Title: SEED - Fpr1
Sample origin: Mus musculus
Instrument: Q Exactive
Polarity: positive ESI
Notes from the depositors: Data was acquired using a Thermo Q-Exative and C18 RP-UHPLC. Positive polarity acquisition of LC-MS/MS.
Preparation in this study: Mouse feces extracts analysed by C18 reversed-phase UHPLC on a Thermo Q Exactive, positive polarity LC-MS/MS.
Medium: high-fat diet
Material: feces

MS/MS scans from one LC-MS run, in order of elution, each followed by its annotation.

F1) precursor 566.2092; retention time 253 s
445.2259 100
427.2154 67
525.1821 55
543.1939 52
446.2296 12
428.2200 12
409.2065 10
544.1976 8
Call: No confident match or formula.

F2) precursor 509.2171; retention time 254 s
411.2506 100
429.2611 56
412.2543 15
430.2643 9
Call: Ion C24H38NaO8S+, likely [M+Na]+ of C24H38O8S; structure open. (p = 0.99).
Annotated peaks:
- m/z 411.2506 C24H36NaO4+ loss of H2O4S
- m/z 429.2611 C24H38NaO5+ loss of SO3
Structure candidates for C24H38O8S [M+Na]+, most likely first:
- CC(CCC(=O)O)C1CCC2C3C(O)CC4CC(OS(=O)(=O)O)CCC4(C)C3CC(=O)C12C (in silico), p=0.13
- CC(CCC(=O)O)C1CCC2C3C(OS(=O)(=O)O)CC4CC(=O)CCC4(C)C3CC(O)C12C, p=0.13
- CC(CCC(=O)O)C1CCC2C3C(=O)CC4CC(O)CCC4(C)C3CC(OS(=O)(=O)O)C12C (in silico), p=0.03
- none of these, p=0.71

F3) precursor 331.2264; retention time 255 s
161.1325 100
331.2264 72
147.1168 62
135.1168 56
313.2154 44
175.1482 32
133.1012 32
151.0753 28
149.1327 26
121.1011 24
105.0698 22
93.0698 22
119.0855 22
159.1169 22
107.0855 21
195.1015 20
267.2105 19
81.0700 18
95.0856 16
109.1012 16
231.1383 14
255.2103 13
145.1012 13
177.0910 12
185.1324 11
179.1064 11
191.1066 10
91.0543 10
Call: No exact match. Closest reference: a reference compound, CC(CC(=O)O)C1CCC2C3CC(O)C4CC(O)CCC4(C)C3CCC12C ([M+H-H2O]+ 361.2737), shifted by -30.0470 (-C2H6). (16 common, 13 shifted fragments) That gives C21H31O3+. The link is tentative.
Annotated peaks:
- m/z 91.0543 C7H7+
- m/z 95.0856 C7H11+
- m/z 105.0698 C8H9+
- m/z 107.0855 C8H11+
- m/z 109.1012 C8H13+
- m/z 119.0855 C9H11+
- m/z 121.1011 C9H13+
- m/z 133.1012 C10H13+
- m/z 135.1168 C10H15+
- m/z 145.1012 C11H13+
- m/z 147.1168 C11H15+
- m/z 149.1327 C11H17+
- m/z 151.0753 C9H11O2+
- m/z 159.1169 C12H15+
- m/z 161.1325 C12H17+
- m/z 175.1482 C13H19+
- m/z 177.0910 C11H13O2+
- m/z 179.1064 C11H15O2+
- m/z 185.1324 C14H17+
- m/z 191.1066 C12H15O2+
- m/z 231.1383 C15H19O2+
- m/z 313.2154 C21H29O2+ loss of H2O
- m/z 331.2264 C21H31O3+ (precursor)

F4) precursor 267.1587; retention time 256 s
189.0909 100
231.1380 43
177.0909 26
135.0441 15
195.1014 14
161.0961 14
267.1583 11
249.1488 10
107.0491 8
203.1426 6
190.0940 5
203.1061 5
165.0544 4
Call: The ion is C15H23O4+. (p = 1.00).
Annotated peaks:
- m/z 107.0491 C7H7O+
- m/z 135.0441 C8H7O2+
- m/z 161.0961 C11H13O+
- m/z 165.0544 C9H9O3+
- m/z 177.0909 C11H13O2+ loss of C4H10O2
- m/z 189.0909 C12H13O2+ loss of C3H10O2
- m/z 195.1014 C11H15O3+ loss of C4H8O
- m/z 203.1061 C13H15O2+ loss of C2H8O2
- m/z 203.1426 C14H19O+ loss of CH2O2 + H2O
- m/z 231.1380 C15H19O2+ loss of 2 H2O
- m/z 249.1488 C15H21O3+ loss of H2O
- m/z 267.1583 C15H23O4+ (precursor)

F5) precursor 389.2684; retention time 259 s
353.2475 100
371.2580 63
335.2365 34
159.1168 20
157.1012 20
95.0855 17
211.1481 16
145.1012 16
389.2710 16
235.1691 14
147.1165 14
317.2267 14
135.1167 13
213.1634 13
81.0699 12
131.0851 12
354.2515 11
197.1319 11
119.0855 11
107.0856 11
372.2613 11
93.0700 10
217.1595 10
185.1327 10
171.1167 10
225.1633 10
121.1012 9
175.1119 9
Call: The ion is C24H37O4+. Class: Steroids and steroid derivatives. (p = 1.00).
Annotated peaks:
- m/z 81.0699 C6H9+
- m/z 93.0700 C7H9+
- m/z 95.0855 C7H11+
- m/z 107.0856 C8H11+
- m/z 119.0855 C9H11+
- m/z 121.1012 C9H13+
- m/z 131.0851 C10H11+
- m/z 135.1167 C10H15+
- m/z 145.1012 C11H13+
- m/z 147.1165 C11H15+
- m/z 157.1012 C12H13+
- m/z 159.1168 C12H15+
- m/z 171.1167 C13H15+
- m/z 175.1119 C12H15O+
- m/z 185.1327 C14H17+
- m/z 197.1319 C15H17+
- m/z 211.1481 C16H19+
- m/z 213.1634 C16H21+
- m/z 217.1595 C15H21O+
- m/z 225.1633 C17H21+
- m/z 235.1691 C15H23O2+
- m/z 317.2267 C24H29+ loss of H8O4
- m/z 335.2365 C24H31O+ loss of 3 H2O
- m/z 353.2475 C24H33O2+ loss of 2 H2O
- m/z 371.2580 C24H35O3+ loss of H2O
- m/z 389.2710 C24H37O4+ (precursor)

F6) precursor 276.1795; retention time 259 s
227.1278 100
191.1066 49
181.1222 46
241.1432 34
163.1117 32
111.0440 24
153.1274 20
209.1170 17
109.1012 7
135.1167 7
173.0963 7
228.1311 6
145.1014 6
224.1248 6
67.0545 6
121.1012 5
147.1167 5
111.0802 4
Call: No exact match. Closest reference: 4-Oxododecanedioic acid, O=C(O)CCCCCCCC(=O)CCC(=O)O ([M+NH4]+ 262.1649), shifted by +14.0157 (+CH2). (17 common, 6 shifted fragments) That gives C13H22O5 ([M+NH4]+). Reads as one more CH2 (methylated form or homolog). The scaffold is a hypothesis.
Annotated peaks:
- m/z 109.1012 C8H13+
- m/z 111.0440 C6H7O2+
- m/z 111.0802 C7H11O+
- m/z 121.1012 C9H13+
- m/z 135.1167 C10H15+
- m/z 145.1014 C11H13+
- m/z 147.1167 C11H15+
- m/z 153.1274 C10H17O+
- m/z 163.1117 C11H15O+
- m/z 173.0963 C12H13O+
- m/z 181.1222 C11H17O2+ loss of C2H9NO3
- m/z 191.1066 C12H15O2+ loss of CH11NO3
- m/z 209.1170 C12H17O3+ loss of CH9NO2
- m/z 227.1278 C12H19O4+ loss of CH7NO
- m/z 241.1432 C13H21O4+ loss of H2O + NH3

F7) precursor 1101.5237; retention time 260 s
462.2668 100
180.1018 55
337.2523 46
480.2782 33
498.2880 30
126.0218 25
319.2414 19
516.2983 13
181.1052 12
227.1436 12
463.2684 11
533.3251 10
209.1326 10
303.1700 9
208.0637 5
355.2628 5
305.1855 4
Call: No confident match or formula.

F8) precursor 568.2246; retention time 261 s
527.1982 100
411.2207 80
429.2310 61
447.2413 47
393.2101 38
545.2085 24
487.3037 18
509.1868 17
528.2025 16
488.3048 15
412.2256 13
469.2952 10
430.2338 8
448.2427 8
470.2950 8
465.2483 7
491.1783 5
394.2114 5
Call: Unknown.

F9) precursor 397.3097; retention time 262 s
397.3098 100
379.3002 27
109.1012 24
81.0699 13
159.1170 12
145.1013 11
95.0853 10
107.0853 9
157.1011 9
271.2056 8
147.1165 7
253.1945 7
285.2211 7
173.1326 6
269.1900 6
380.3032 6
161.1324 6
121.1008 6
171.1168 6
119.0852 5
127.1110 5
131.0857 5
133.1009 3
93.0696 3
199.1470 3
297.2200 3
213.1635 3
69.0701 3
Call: The ion is C27H41O2+. (p = 1.00).
Annotated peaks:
- m/z 69.0701 C5H9+
- m/z 81.0699 C6H9+
- m/z 93.0696 C7H9+
- m/z 95.0853 C7H11+
- m/z 107.0853 C8H11+
- m/z 109.1012 C8H13+
- m/z 119.0852 C9H11+
- m/z 121.1008 C9H13+
- m/z 127.1110 C8H15O+
- m/z 131.0857 C10H11+
- m/z 133.1009 C10H13+
- m/z 145.1013 C11H13+
- m/z 147.1165 C11H15+
- m/z 157.1011 C12H13+
- m/z 159.1170 C12H15+
- m/z 161.1324 C12H17+
- m/z 171.1168 C13H15+
- m/z 173.1326 C13H17+
- m/z 213.1635 C16H21+
- m/z 253.1945 C19H25+
- m/z 269.1900 C19H25O+
- m/z 271.2056 C19H27O+
- m/z 285.2211 C20H29O+
- m/z 297.2200 C21H29O+
- m/z 379.3002 C27H39O+ loss of H2O
- m/z 397.3098 C27H41O2+ (precursor)

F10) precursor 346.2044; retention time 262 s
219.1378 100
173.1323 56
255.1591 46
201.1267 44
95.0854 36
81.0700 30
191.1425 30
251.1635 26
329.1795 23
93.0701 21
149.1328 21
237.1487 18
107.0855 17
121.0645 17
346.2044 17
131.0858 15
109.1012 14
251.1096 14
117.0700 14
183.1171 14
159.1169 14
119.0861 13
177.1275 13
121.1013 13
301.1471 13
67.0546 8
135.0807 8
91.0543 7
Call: The ion is best explained as C17H32NO4S+.
Annotated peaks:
- m/z 67.0546 C5H7+
- m/z 81.0700 C6H9+
- m/z 91.0543 C7H7+
- m/z 93.0701 C7H9+
- m/z 95.0854 C7H11+
- m/z 107.0855 C8H11+
- m/z 109.1012 C8H13+
- m/z 117.0700 C9H9+
- m/z 119.0861 C9H11+
- m/z 121.0645 C8H9O+
- m/z 121.1013 C9H13+
- m/z 131.0858 C10H11+
- m/z 135.0807 C9H11O+
- m/z 149.1328 C11H17+
- m/z 159.1169 C12H15+
- m/z 173.1323 C13H17+
- m/z 177.1275 C12H17O+
- m/z 183.1171 C14H15+
- m/z 191.1425 C13H19O+
- m/z 201.1267 C14H17O+
- m/z 219.1378 C14H19O2+
- m/z 237.1487 C14H21O3+
- m/z 251.1096 C14H19O2S+ loss of C3H13NO2
- m/z 251.1635 C15H23O3+ loss of C2H9NOS
- m/z 255.1591 C14H23O4+ loss of C3H9NS
- m/z 301.1471 C15H25O4S+ loss of C2H7N
- m/z 346.2044 C17H32NO4S+ (precursor)

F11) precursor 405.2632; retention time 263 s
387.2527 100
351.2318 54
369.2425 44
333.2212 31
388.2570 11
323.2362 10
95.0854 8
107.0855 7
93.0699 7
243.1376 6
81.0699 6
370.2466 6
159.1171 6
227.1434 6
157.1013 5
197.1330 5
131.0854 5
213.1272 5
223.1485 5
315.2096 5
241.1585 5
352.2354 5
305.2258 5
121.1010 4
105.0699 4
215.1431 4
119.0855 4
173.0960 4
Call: The ion is C24H37O5+. May be an in-source fragment. (p = 1.00).
Annotated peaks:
- m/z 81.0699 C6H9+
- m/z 93.0699 C7H9+
- m/z 95.0854 C7H11+
- m/z 105.0699 C8H9+
- m/z 107.0855 C8H11+
- m/z 119.0855 C9H11+
- m/z 121.1010 C9H13+
- m/z 131.0854 C10H11+
- m/z 157.1013 C12H13+
- m/z 159.1171 C12H15+
- m/z 173.0960 C12H13O+
- m/z 197.1330 C15H17+
- m/z 213.1272 C15H17O+
- m/z 215.1431 C15H19O+
- m/z 227.1434 C16H19O+
- m/z 241.1585 C17H21O+
- m/z 243.1376 C16H19O2+
- m/z 305.2258 C23H29+
- m/z 315.2096 C24H27+ loss of H10O5
- m/z 323.2362 C23H31O+ loss of CH6O4
- m/z 333.2212 C24H29O+ loss of H8O4
- m/z 351.2318 C24H31O2+ loss of 3 H2O
- m/z 369.2425 C24H33O3+ loss of 2 H2O
- m/z 387.2527 C24H35O4+ loss of H2O

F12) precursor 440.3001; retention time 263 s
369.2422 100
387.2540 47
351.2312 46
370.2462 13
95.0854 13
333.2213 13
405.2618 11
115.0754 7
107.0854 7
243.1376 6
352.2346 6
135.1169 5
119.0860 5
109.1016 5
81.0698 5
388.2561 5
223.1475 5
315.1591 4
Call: Ion C24H42NO6+, likely [M+NH4]+ of C24H38O6; structure open. (p = 0.95).
Annotated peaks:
- m/z 81.0698 C6H9+
- m/z 95.0854 C7H11+
- m/z 107.0854 C8H11+
- m/z 109.1016 C8H13+
- m/z 115.0754 C6H11O2+
- m/z 119.0860 C9H11+
- m/z 135.1169 C10H15+
- m/z 223.1475 C17H19+
- m/z 351.2312 C24H31O2+ loss of H11NO4
- m/z 369.2422 C24H33O3+ loss of H9NO3
- m/z 387.2540 C24H35O4+ loss of 2 H2O + NH3
- m/z 405.2618 C24H37O5+ loss of H2O + NH3
Structure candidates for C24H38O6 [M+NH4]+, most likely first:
- CC(CCC(=O)O)C1CCC2C3C(=O)C(O)C4CC(O)CCC4(C)C3CC(O)C12C, p=0.08
- CC(CCC(=O)O)C1CCC2C3C(O)CC4CC(O)CCC4(C)C3C(O)C(=O)C12C, p=0.05
- none of these, p=0.87

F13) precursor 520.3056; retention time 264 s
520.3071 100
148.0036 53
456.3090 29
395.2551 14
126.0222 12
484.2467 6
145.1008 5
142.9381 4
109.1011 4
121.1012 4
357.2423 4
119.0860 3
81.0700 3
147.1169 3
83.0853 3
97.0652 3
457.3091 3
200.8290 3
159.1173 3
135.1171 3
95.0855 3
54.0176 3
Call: Ion C27H47NNaO5S+, likely [M+Na]+ of C27H47NO5S; structure open. (p = 0.94).
Annotated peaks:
- m/z 81.0700 C6H9+
- m/z 83.0853 C6H11+
- m/z 95.0855 C7H11+
- m/z 97.0652 C6H9O+
- m/z 109.1011 C8H13+
- m/z 119.0860 C9H11+
- m/z 121.1012 C9H13+
- m/z 126.0222 C2H8NO3S+
- m/z 135.1171 C10H15+
- m/z 145.1008 C11H13+
- m/z 147.1169 C11H15+
- m/z 159.1173 C12H15+
- m/z 357.2423 C18H38NaO3S+
- m/z 456.3090 C26H43NNaO4+ loss of CH4OS
- m/z 520.3071 C27H47NNaO5S+ (precursor)
Structure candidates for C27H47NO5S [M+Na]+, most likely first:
- CC(CCC(=O)NCCS(=O)(=O)O)C1CCC2C1(C)CCC1C3(C)CCCCC3CC(O)C12C, p=0.10
- COC1CCC2(C)C(CCC3C2CCC2(C)C(C(C)CCC(=O)NCCS(=O)(=O)O)CCC32)C1 (in silico), p=0.07
- CC1CCC2(C)C(C1)CC(O)C1C2CCC2(C)C(C(C)CCC(=O)NCCS(=O)(=O)O)CCC12, p=0.05
- CC(CCCC(=O)NCCS(=O)(=O)O)C1CCC2C3CCC4CC(O)CCC4(C)C3CCC12C (in silico), p=0.04
- CC(CCC(=O)NCCS(=O)(=O)O)C1CCC2C3CC(C)C4CC(O)CCC4(C)C3CCC12C, p=0.04
- none of these, p=0.70

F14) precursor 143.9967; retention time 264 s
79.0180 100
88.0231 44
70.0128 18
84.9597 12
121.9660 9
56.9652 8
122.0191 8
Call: Unknown.

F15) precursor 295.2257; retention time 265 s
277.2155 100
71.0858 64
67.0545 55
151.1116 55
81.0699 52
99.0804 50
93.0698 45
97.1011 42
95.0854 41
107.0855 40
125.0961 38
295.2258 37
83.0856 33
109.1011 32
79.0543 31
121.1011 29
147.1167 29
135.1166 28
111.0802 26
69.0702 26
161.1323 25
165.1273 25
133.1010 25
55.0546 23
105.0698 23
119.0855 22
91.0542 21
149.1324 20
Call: The ion is C18H31O3+. (p = 1.00).
Annotated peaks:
- m/z 55.0546 C4H7+
- m/z 67.0545 C5H7+
- m/z 69.0702 C5H9+
- m/z 71.0858 C5H11+
- m/z 79.0543 C6H7+
- m/z 81.0699 C6H9+
- m/z 83.0856 C6H11+
- m/z 91.0542 C7H7+
- m/z 93.0698 C7H9+
- m/z 95.0854 C7H11+
- m/z 97.1011 C7H13+
- m/z 99.0804 C6H11O+
- m/z 105.0698 C8H9+
- m/z 107.0855 C8H11+
- m/z 109.1011 C8H13+
- m/z 111.0802 C7H11O+
- m/z 119.0855 C9H11+
- m/z 121.1011 C9H13+
- m/z 125.0961 C8H13O+
- m/z 133.1010 C10H13+
- m/z 135.1166 C10H15+
- m/z 147.1167 C11H15+
- m/z 149.1324 C11H17+
- m/z 151.1116 C10H15O+
- m/z 161.1323 C12H17+
- m/z 165.1273 C11H17O+
- m/z 277.2155 C18H29O2+ loss of H2O
- m/z 295.2258 C18H31O3+ (precursor)

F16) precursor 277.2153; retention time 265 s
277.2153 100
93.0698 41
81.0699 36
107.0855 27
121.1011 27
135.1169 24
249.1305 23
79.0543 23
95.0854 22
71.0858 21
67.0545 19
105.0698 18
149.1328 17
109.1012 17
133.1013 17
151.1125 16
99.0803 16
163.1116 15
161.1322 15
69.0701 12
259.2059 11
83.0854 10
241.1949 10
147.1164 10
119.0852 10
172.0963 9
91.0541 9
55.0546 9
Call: The ion is C18H29O2+. (p = 1.00).
Annotated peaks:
- m/z 55.0546 C4H7+
- m/z 67.0545 C5H7+
- m/z 69.0701 C5H9+
- m/z 71.0858 C5H11+
- m/z 79.0543 C6H7+
- m/z 81.0699 C6H9+
- m/z 83.0854 C6H11+
- m/z 91.0541 C7H7+
- m/z 93.0698 C7H9+
- m/z 95.0854 C7H11+
- m/z 99.0803 C6H11O+
- m/z 105.0698 C8H9+
- m/z 107.0855 C8H11+
- m/z 109.1012 C8H13+
- m/z 119.0852 C9H11+
- m/z 121.1011 C9H13+
- m/z 133.1013 C10H13+
- m/z 135.1169 C10H15+
- m/z 147.1164 C11H15+
- m/z 149.1328 C11H17+
- m/z 151.1125 C10H15O+
- m/z 161.1322 C12H17+
- m/z 163.1116 C11H15O+
- m/z 241.1949 C18H25+ loss of 2 H2O
- m/z 259.2059 C18H27O+ loss of H2O
- m/z 277.2153 C18H29O2+ (precursor)

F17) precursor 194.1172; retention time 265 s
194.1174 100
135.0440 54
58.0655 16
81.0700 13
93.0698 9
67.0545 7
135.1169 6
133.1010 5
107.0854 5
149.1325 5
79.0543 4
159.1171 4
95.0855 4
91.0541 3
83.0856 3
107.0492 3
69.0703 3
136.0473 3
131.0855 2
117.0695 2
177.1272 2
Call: The ion is C11H16NO2+. (p = 1.00).
Annotated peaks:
- m/z 58.0655 C3H8N+
- m/z 67.0545 C5H7+
- m/z 69.0703 C5H9+
- m/z 79.0543 C6H7+
- m/z 81.0700 C6H9+
- m/z 83.0856 C6H11+
- m/z 91.0541 C7H7+
- m/z 93.0698 C7H9+
- m/z 95.0855 C7H11+ loss of C4H5NO2
- m/z 107.0492 C7H7O+ loss of C4H9NO
- m/z 107.0854 C8H11+ loss of C3H5NO2
- m/z 117.0695 C9H9+ loss of C2H7NO2
- m/z 131.0855 C10H11+ loss of CH5NO2
- m/z 133.1010 C10H13+ loss of CH3NO2
- m/z 135.0440 C8H7O2+ loss of C3H9N
- m/z 135.1169 C10H15+ loss of CHNO2
- m/z 194.1174 C11H16NO2+ (precursor)
Structure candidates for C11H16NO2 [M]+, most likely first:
- (4-carboxyphenyl)methyl-trimethylazanium, C[N+](C)(C)Cc1ccc(C(=O)O)cc1, p=0.30
- none of these, p=0.70

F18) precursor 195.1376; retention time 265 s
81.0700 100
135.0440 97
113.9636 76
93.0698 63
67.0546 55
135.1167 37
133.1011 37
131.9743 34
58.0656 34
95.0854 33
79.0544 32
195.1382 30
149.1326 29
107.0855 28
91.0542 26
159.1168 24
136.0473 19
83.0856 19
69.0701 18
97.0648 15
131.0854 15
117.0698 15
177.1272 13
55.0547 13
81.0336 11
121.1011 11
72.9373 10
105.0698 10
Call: The ion is C12H19O2+. (p = 1.00).
Annotated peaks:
- m/z 55.0547 C4H7+
- m/z 67.0546 C5H7+
- m/z 69.0701 C5H9+
- m/z 79.0544 C6H7+
- m/z 81.0336 C5H5O+
- m/z 81.0700 C6H9+
- m/z 83.0856 C6H11+
- m/z 91.0542 C7H7+
- m/z 93.0698 C7H9+
- m/z 95.0854 C7H11+
- m/z 97.0648 C6H9O+ loss of C6H10O
- m/z 105.0698 C8H9+ loss of C4H10O2
- m/z 107.0855 C8H11+ loss of C4H8O2
- m/z 117.0698 C9H9+ loss of C3H10O2
- m/z 121.1011 C9H13+ loss of C3H6O2
- m/z 131.0854 C10H11+ loss of C2H8O2
- m/z 133.1011 C10H13+ loss of C2H6O2
- m/z 135.1167 C10H15+ loss of C2H4O2
- m/z 149.1326 C11H17+ loss of CH2O2
- m/z 159.1168 C12H15+ loss of 2 H2O
- m/z 177.1272 C12H17O+ loss of H2O
- m/z 195.1382 C12H19O2+ (precursor)

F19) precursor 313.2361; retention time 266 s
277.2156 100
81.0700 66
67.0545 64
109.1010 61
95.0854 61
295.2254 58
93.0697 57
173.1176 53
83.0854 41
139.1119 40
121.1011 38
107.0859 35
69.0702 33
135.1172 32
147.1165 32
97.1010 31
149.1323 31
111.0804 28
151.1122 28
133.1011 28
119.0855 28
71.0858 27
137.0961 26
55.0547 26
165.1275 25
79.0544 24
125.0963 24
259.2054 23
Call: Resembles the [M+H-H2O]+ spectrum of FA 18:2;O3 (m/z 311.2217); the precursor differs by +H2. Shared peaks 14, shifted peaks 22. That gives C18H33O4+. Most simply two more hydrogens (a reduced form), position undetermined. Treat the relationship as a lead only.
Annotated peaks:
- m/z 55.0547 C4H7+
- m/z 67.0545 C5H7+
- m/z 69.0702 C5H9+
- m/z 71.0858 C5H11+
- m/z 79.0544 C6H7+
- m/z 81.0700 C6H9+
- m/z 83.0854 C6H11+
- m/z 93.0697 C7H9+
- m/z 95.0854 C7H11+
- m/z 97.1010 C7H13+
- m/z 107.0859 C8H11+
- m/z 109.1010 C8H13+
- m/z 111.0804 C7H11O+
- m/z 119.0855 C9H11+
- m/z 121.1011 C9H13+
- m/z 125.0963 C8H13O+
- m/z 133.1011 C10H13+
- m/z 135.1172 C10H15+
- m/z 137.0961 C9H13O+
- m/z 139.1119 C9H15O+
- m/z 147.1165 C11H15+
- m/z 149.1323 C11H17+
- m/z 151.1122 C10H15O+
- m/z 165.1275 C11H17O+
- m/z 259.2054 C18H27O+ loss of 3 H2O
- m/z 277.2156 C18H29O2+ loss of 2 H2O

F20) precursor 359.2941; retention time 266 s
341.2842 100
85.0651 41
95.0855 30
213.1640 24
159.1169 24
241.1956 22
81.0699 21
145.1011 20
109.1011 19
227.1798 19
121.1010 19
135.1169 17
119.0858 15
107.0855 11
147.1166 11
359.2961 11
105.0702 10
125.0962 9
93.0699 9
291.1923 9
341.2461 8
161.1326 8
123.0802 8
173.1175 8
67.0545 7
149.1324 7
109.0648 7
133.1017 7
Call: The ion is C24H39O2+. (p = 1.00).
Annotated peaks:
- m/z 67.0545 C5H7+
- m/z 81.0699 C6H9+
- m/z 85.0651 C5H9O+
- m/z 93.0699 C7H9+
- m/z 95.0855 C7H11+
- m/z 105.0702 C8H9+
- m/z 107.0855 C8H11+
- m/z 109.0648 C7H9O+
- m/z 109.1011 C8H13+
- m/z 119.0858 C9H11+
- m/z 121.1010 C9H13+
- m/z 123.0802 C8H11O+
- m/z 125.0962 C8H13O+
- m/z 133.1017 C10H13+
- m/z 135.1169 C10H15+
- m/z 145.1011 C11H13+
- m/z 147.1166 C11H15+
- m/z 149.1324 C11H17+
- m/z 159.1169 C12H15+
- m/z 161.1326 C12H17+
- m/z 213.1640 C16H21+
- m/z 227.1798 C17H23+
- m/z 241.1956 C18H25+
- m/z 341.2842 C24H37O+ loss of H2O
- m/z 359.2961 C24H39O2+ (precursor)

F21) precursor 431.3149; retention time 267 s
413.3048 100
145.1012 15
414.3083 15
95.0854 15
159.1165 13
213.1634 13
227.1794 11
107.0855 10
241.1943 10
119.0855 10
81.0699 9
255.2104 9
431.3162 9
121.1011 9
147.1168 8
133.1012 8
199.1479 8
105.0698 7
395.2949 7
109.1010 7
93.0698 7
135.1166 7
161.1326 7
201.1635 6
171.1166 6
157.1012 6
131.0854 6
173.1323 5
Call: The ion is C27H43O4+. (p = 1.00).
Annotated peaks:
- m/z 81.0699 C6H9+
- m/z 93.0698 C7H9+
- m/z 95.0854 C7H11+
- m/z 105.0698 C8H9+
- m/z 107.0855 C8H11+
- m/z 109.1010 C8H13+
- m/z 119.0855 C9H11+
- m/z 121.1011 C9H13+
- m/z 131.0854 C10H11+
- m/z 133.1012 C10H13+
- m/z 135.1166 C10H15+
- m/z 145.1012 C11H13+
- m/z 147.1168 C11H15+
- m/z 157.1012 C12H13+
- m/z 159.1165 C12H15+
- m/z 161.1326 C12H17+
- m/z 171.1166 C13H15+
- m/z 173.1323 C13H17+
- m/z 199.1479 C15H19+
- m/z 201.1635 C15H21+
- m/z 213.1634 C16H21+
- m/z 227.1794 C17H23+
- m/z 241.1943 C18H25+
- m/z 255.2104 C19H27+
- m/z 395.2949 C27H39O2+ loss of 2 H2O
- m/z 413.3048 C27H41O3+ loss of H2O
- m/z 431.3162 C27H43O4+ (precursor)

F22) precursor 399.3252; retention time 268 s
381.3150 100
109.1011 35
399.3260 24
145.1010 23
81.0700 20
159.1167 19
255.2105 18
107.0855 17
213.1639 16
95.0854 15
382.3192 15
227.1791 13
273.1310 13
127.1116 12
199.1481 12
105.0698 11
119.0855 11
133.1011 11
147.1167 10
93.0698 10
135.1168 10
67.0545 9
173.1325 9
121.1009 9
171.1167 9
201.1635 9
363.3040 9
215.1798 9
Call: The ion is C27H43O2+. (p = 1.00).
Annotated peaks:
- m/z 67.0545 C5H7+
- m/z 81.0700 C6H9+
- m/z 93.0698 C7H9+
- m/z 95.0854 C7H11+
- m/z 105.0698 C8H9+
- m/z 107.0855 C8H11+
- m/z 109.1011 C8H13+
- m/z 119.0855 C9H11+
- m/z 121.1009 C9H13+
- m/z 127.1116 C8H15O+
- m/z 133.1011 C10H13+
- m/z 135.1168 C10H15+
- m/z 145.1010 C11H13+
- m/z 147.1167 C11H15+
- m/z 159.1167 C12H15+
- m/z 171.1167 C13H15+
- m/z 173.1325 C13H17+
- m/z 199.1481 C15H19+
- m/z 201.1635 C15H21+
- m/z 213.1639 C16H21+
- m/z 215.1798 C16H23+
- m/z 227.1791 C17H23+
- m/z 255.2105 C19H27+
- m/z 363.3040 C27H39+ loss of 2 H2O
- m/z 381.3150 C27H41O+ loss of H2O
- m/z 399.3260 C27H43O2+ (precursor)
